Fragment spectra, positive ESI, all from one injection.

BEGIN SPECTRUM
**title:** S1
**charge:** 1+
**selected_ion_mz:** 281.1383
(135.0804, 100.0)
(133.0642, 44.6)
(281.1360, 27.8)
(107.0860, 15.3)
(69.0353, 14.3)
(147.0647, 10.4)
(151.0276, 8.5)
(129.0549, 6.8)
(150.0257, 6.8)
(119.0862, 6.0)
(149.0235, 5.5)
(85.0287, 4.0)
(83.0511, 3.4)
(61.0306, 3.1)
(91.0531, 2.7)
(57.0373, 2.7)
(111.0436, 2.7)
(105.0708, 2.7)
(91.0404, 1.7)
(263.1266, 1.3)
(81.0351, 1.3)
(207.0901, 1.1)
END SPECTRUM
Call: Composition C15H21O5+; not identified further. (p = 0.99). tR 43 s.
Peak assignments: 281.1360 = precursor; 149.0235 = C8H5O3+; 147.0647 = C6H11O4+; 135.0804 = C9H11O+; 133.0642 = C9H9O+; 129.0549 = C6H9O3+; 119.0862 = C9H11+; 107.0860 = C8H11+

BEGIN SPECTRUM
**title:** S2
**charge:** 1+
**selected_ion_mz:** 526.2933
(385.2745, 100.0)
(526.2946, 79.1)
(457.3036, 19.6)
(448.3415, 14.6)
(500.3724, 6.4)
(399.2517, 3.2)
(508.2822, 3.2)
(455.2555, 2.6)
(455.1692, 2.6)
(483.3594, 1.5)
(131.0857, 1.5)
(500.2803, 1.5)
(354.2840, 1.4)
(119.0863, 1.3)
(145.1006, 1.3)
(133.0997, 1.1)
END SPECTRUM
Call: Lipid: LPE 22:6 (C27H44NO7P, [M+H]+). tR 71 s.
Peak assignments: 526.2946 = precursor; 385.2745 = C25H37O3+

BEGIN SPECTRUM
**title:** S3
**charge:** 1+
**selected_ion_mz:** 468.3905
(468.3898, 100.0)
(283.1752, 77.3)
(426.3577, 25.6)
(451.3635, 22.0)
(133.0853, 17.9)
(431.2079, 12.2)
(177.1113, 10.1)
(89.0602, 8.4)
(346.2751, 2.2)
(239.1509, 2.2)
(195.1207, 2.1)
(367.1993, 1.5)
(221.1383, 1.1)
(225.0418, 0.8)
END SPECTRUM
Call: C24H54NO7+; most likely C24H50O7 as [M+NH4]+. No structure assigned. Class: Organooxygen compounds. (p = 0.96). tR 95 s.
Candidates for C24H50O7 [M+NH4]+, with the chance of each: Hexaethylene glycol monododecyl ether, CCCCCCCCCCCCOCCOCCOCCOCCOCCOCCO, p=45%; CCCCCCCCCCC(C)OCCOCCOCCOCCOCCOCCO (in silico), p=4%; CCCCCCCC(CCCC)OCCOCCOCCOCCOCCOCCO, p=3%; something else, p=48%
Peak assignments: 468.3898 = precursor; 451.3635 = C24H51O7+ loss of NH3; 283.1752 = C12H27O7+

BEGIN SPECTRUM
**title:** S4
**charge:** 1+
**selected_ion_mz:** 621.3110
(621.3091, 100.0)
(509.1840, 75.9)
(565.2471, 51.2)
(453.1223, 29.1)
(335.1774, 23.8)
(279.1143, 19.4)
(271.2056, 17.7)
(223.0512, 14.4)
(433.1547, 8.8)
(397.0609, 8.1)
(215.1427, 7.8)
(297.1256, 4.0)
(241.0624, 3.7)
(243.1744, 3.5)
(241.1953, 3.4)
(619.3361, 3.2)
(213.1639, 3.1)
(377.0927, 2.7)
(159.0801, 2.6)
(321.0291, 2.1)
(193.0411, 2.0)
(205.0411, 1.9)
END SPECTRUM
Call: C33H51O7P2+; most likely C33H50O7P2 as [M+H]+. No structure assigned. Class: Benzene and substituted derivatives. (p = 0.96). tR 284 s.
Candidates for C33H50O7P2 [M+H]+, with the chance of each: CC(C)(C)c1ccc(OP2OCC3(CO2)COP(=O)(Oc2ccc(C(C)(C)C)cc2C(C)(C)C)OC3)c(C(C)(C)C)c1, p=30%; CC(C)(C)c1ccc(OP2(=O)OCC3(CO2)COP(=O)(c2ccc(C(C)(C)C)cc2C(C)(C)C)OC3)c(C(C)(C)C)c1 (in silico), p=4%; something else, p=66%
Peak assignments: 621.3091 = precursor; 565.2471 = C29H43O7P2+ loss of C4H8; 509.1840 = C25H35O7P2+; 453.1223 = C21H27O7P2+; 433.1547 = C19H31O7P2+; 397.0609 = C17H19O7P2+; 279.1143 = C15H20O3P+; 271.2056 = C19H27O+; 243.1744 = C17H23O+; 241.1953 = C18H25+; 241.0624 = C11H14O4P+; 223.0512 = C11H12O3P+; 215.1427 = C15H19O+; 213.1639 = C16H21+

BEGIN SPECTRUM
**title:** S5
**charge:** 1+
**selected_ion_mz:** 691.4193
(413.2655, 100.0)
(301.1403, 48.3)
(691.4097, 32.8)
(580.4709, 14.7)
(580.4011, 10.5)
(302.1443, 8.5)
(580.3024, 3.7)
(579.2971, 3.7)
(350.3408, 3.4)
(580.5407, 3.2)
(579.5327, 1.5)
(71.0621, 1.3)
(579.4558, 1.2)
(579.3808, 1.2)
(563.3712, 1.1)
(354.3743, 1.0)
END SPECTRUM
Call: C40H60NaO8+; most likely C40H60O8 as [M+Na]+. No structure assigned. (p = 0.93). tR 299 s.
Candidates for C40H60O8 [M+Na]+, with the chance of each: CCC(C)C(=O)c1c(O)c(CC=C(C)C)c(O)c(C(CCCCC(C)C)c2c(O)c(CC=C(C)C)c(O)c(C(O)C(C)CC)c2O)c1O (in silico), p=12%; something else, p=88%
Peak assignments: 691.4097 = precursor; 413.2655 = C24H38NaO4+; 301.1403 = C16H22NaO4+

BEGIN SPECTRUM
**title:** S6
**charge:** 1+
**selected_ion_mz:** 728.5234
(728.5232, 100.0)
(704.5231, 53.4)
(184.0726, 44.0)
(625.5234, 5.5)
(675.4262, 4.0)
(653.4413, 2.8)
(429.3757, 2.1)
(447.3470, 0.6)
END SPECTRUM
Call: Fragments are those of a phosphatidylcholine. Mass fits PC 32:3, C40H74NO8P, as [M+H]+. tR 324 s.
Peak assignments: 728.5232 = precursor; 184.0726 = C5H15NO4P+

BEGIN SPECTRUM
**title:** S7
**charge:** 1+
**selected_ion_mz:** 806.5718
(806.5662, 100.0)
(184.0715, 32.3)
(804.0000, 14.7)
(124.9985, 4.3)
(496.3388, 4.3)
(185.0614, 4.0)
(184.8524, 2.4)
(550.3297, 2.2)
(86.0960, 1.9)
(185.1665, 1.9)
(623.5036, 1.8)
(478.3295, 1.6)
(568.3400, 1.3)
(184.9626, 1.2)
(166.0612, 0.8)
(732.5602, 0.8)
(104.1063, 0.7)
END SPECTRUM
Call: Level 3: PC 38:6 | C46H80NO8P | [M+H]+. Sum composition; the individual chains are not resolved. tR 360 s.
Peak assignments: 806.5662 = precursor; 568.3400 = C30H51NO7P+; 550.3297 = C30H49NO6P+; 496.3388 = C24H51NO7P+; 478.3295 = C24H49NO6P+; 86.0960 = C5H12N+

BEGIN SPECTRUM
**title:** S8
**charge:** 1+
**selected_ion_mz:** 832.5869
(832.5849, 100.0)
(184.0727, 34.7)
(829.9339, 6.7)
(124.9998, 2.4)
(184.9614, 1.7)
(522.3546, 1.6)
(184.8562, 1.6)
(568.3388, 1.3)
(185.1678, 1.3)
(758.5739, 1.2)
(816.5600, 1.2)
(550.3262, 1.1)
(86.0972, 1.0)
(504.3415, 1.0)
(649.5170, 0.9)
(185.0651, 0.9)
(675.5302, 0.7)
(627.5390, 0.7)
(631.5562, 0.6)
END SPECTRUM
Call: phosphatidylcholine; PC 40:7; C48H82NO8P; [M+H]+. tR 366 s.
Peak assignments: 832.5849 = precursor; 184.0727 = C5H15NO4P+; 124.9998 = C2H6O4P+

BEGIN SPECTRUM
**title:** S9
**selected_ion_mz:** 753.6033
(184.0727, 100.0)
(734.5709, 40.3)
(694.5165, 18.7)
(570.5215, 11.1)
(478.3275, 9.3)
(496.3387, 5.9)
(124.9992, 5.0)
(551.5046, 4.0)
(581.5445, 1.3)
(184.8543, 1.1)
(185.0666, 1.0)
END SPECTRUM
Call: Unassigned. tR 385 s.

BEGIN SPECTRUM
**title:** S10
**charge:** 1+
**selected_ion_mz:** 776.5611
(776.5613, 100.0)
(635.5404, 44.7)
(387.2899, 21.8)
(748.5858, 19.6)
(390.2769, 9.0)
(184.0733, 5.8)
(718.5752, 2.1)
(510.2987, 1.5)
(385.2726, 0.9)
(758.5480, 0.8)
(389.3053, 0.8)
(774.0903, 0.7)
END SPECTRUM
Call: Composition C45H79NO7P+; not identified further. Class: Glycerophospholipids. (p = 0.99). tR 404 s.
Peak assignments: 776.5613 = precursor; 635.5404 = C43H71O3+; 387.2899 = C25H39O3+; 184.0733 = C5H15NO4P+

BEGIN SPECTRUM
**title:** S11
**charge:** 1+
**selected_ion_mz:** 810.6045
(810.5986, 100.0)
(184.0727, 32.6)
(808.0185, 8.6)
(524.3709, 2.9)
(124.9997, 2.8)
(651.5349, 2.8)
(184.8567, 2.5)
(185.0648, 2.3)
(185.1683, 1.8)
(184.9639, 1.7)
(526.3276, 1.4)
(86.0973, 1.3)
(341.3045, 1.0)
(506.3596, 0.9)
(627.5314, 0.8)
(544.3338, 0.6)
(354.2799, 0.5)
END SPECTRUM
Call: [M+H]+ of PC 38:4, C46H84NO8P (rule-based lipid annotation). tR 406 s.
Peak assignments: 810.5986 = precursor; 526.3276 = C28H49NO6P+; 524.3709 = C26H55NO7P+; 184.0727 = C5H15NO4P+; 124.9997 = C2H6O4P+

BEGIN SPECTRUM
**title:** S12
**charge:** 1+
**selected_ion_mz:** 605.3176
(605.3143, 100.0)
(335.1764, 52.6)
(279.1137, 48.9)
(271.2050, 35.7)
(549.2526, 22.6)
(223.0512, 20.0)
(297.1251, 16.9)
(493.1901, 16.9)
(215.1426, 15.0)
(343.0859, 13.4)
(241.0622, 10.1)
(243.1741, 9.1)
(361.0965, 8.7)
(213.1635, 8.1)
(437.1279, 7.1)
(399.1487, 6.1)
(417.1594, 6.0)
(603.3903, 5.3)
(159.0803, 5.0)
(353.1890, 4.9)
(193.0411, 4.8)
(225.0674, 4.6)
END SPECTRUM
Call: C33H50O6P2, [M+H]+: Bis (2,4-di-tert-butylphenyl) pentaerythritol diphosphite or an isomer (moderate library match). CC(C)(C)c1ccc(OP2OCC3(CO2)COP(Oc2ccc(C(C)(C)C)cc2C(C)(C)C)OC3)c(C(C)(C)C)c1. tR 433 s.
Peak assignments: 605.3143 = precursor; 335.1764 = C19H28O3P+; 279.1137 = C15H20O3P+; 271.2050 = C19H27O+; 243.1741 = C17H23O+; 223.0512 = C11H12O3P+; 215.1426 = C15H19O+; 213.1635 = C16H21+; 159.0803 = C11H11O+

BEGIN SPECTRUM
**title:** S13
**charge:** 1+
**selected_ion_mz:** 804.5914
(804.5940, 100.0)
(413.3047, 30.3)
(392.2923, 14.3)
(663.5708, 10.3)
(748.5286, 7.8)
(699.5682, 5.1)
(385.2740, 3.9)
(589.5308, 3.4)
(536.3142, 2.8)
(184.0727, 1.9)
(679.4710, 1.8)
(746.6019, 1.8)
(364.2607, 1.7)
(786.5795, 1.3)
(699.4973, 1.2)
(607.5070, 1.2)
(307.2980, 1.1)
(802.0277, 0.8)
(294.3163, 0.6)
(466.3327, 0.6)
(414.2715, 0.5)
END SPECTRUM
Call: Composition C47H83NO7P+; not identified further. Class: Glycerophospholipids. (p = 0.98). tR 446 s.
Peak assignments: 804.5940 = precursor; 786.5795 = C47H81NO6P+ loss of H2O; 748.5286 = C43H75NO7P+ loss of C4H8; 699.5682 = C41H80O6P+; 679.4710 = C39H68O7P+; 663.5708 = C45H75O3+; 536.3142 = C29H47NO6P+; 413.3047 = C27H41O3+; 385.2740 = C25H37O3+; 364.2607 = C18H39NO4P+; 184.0727 = C5H15NO4P+

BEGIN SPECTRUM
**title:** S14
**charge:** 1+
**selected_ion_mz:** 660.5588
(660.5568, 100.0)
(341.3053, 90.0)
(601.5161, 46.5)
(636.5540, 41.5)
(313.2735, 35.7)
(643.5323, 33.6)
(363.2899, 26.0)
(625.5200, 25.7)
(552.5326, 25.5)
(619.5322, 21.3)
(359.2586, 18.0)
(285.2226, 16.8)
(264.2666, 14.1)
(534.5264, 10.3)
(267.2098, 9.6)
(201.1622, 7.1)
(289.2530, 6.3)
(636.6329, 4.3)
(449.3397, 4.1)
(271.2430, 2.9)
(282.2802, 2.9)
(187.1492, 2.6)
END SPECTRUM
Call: Composition C41H74NO5+; not identified further. Class: Glycerolipids. (p = 0.99). tR 464 s.
Peak assignments: 660.5568 = precursor; 643.5323 = C41H71O5+ loss of NH3; 625.5200 = C41H69O4+ loss of H2O + NH3; 619.5322 = C39H71O5+ loss of C2H3N; 601.5161 = C39H69O4+ loss of C2H5NO; 552.5326 = C35H70NO3+; 534.5264 = C35H68NO2+; 363.2899 = C23H39O3+; 359.2586 = C23H35O3+; 341.3053 = C21H41O3+; 313.2735 = C19H37O3+; 289.2530 = C20H33O+; 285.2226 = C20H29O+; 267.2098 = C20H27+

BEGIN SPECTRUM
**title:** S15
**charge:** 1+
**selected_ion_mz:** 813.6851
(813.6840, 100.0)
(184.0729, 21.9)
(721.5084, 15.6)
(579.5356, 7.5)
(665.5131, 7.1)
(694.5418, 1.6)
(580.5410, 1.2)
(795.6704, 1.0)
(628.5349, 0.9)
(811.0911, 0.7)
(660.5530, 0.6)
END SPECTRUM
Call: SM 42:2;O2, C47H93N2O6P, [M+H]+; sphingomyelin by its class-specific fragments. tR 465 s.
Peak assignments: 813.6840 = precursor; 795.6704 = C47H92N2O5P+ loss of H2O; 184.0729 = C5H15NO4P+

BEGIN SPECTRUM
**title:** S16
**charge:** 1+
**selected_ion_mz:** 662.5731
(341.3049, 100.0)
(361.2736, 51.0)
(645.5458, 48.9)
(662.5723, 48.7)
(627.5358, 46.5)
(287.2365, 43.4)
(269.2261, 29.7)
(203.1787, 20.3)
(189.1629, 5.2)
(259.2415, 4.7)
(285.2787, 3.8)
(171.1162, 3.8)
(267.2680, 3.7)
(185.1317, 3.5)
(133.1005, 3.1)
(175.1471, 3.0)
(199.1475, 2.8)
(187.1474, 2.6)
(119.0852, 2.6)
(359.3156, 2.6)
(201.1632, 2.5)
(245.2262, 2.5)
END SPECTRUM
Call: Level 3: DG 18:0_20:4 | C41H72O5 | [M+NH4]+. tR 480 s.
Peak assignments: 662.5723 = precursor; 645.5458 = C41H73O5+ loss of NH3; 627.5358 = C41H71O4+ loss of H2O + NH3; 361.2736 = C23H37O3+; 341.3049 = C21H41O3+; 287.2365 = C20H31O+; 269.2261 = C20H29+; 259.2415 = C19H31+; 203.1787 = C15H23+; 189.1629 = C14H21+

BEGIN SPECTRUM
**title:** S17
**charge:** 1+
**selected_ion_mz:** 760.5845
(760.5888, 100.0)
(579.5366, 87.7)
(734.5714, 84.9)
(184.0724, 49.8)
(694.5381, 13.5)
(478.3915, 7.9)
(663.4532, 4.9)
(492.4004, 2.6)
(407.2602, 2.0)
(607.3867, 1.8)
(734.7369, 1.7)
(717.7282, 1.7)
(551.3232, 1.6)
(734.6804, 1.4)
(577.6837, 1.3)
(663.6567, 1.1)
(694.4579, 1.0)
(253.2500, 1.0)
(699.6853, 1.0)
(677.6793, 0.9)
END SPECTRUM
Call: PC 34:1, C42H82NO8P, [M+H]+; phosphatidylcholine by its class-specific fragments. tR 579 s.
Peak assignments: 760.5888 = precursor; 734.5714 = C40H81NO8P+ loss of C2H2; 694.5381 = C37H77NO8P+ loss of C5H6; 184.0724 = C5H15NO4P+

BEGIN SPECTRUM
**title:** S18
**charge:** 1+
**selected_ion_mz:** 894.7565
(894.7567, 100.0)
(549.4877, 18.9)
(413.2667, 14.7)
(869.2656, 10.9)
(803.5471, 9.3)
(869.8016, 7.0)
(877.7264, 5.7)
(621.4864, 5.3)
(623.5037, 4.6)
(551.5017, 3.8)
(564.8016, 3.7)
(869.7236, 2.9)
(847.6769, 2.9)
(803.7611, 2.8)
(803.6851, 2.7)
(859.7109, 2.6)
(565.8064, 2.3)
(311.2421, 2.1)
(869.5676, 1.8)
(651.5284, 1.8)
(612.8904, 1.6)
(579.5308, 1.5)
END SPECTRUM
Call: Lipid: TG 54:7 (C57H96O6, [M+NH4]+). tR 604 s.
Peak assignments: 894.7567 = precursor; 877.7264 = C57H97O6+ loss of NH3; 803.7611 = C56H99O2+ loss of CHNO4; 623.5037 = C41H67O4+; 621.4864 = C41H65O4+; 551.5017 = C35H67O4+; 549.4877 = C35H65O4+; 413.2667 = C26H37O4+

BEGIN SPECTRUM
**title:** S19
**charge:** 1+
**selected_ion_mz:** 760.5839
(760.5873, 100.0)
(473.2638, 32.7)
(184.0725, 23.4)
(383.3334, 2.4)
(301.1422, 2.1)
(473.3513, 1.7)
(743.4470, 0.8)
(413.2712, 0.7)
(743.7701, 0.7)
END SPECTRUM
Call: PC 34:1, C42H82NO8P, [M+H]+; phosphatidylcholine by its class-specific fragments. tR 674 s.
Peak assignments: 760.5873 = precursor; 184.0725 = C5H15NO4P+

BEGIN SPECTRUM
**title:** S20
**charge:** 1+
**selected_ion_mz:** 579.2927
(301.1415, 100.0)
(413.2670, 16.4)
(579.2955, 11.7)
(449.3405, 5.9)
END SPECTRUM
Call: Composition C32H44NaO8+; not identified further. (p = 0.98). tR 676 s.

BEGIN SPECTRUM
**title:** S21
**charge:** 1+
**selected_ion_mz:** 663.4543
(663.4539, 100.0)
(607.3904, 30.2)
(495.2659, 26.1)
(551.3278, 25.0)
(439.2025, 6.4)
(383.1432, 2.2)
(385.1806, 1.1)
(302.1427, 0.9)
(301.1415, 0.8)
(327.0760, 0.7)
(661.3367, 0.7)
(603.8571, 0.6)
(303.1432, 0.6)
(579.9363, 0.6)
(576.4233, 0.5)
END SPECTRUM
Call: [M+H]+, C42H63O4P, CC(C)(C)c1ccc(OP(=O)(Oc2ccc(C(C)(C)C)cc2C(C)(C)C)Oc2ccc(C(C)(C)C)cc2C(C)(C)C)c(C(C)(C)C)c1, Tris(2,4-di-tert-butylphenyl)phosphate [level 2]. (Organic acids and derivatives / Organic phosphoric acids and derivatives). tR 722 s.
Peak assignments: 663.4539 = precursor; 607.3904 = C38H56O4P+ loss of C4H8; 551.3278 = C34H48O4P+; 495.2659 = C30H40O4P+; 439.2025 = C26H32O4P+

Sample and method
Organism or sample type: Mus musculus
Sample metadata: sex: female; material: retinal tissue; time: 1 year old; genotype: ABCA1/ABCG1 double knockout, RPE specific (Tyrosinase Cre); method: QTOF positive mode
Study: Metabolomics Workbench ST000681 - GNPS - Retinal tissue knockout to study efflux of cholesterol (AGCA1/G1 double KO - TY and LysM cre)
Keywords: Metabolomics Workbench, ST000681, MS analysis
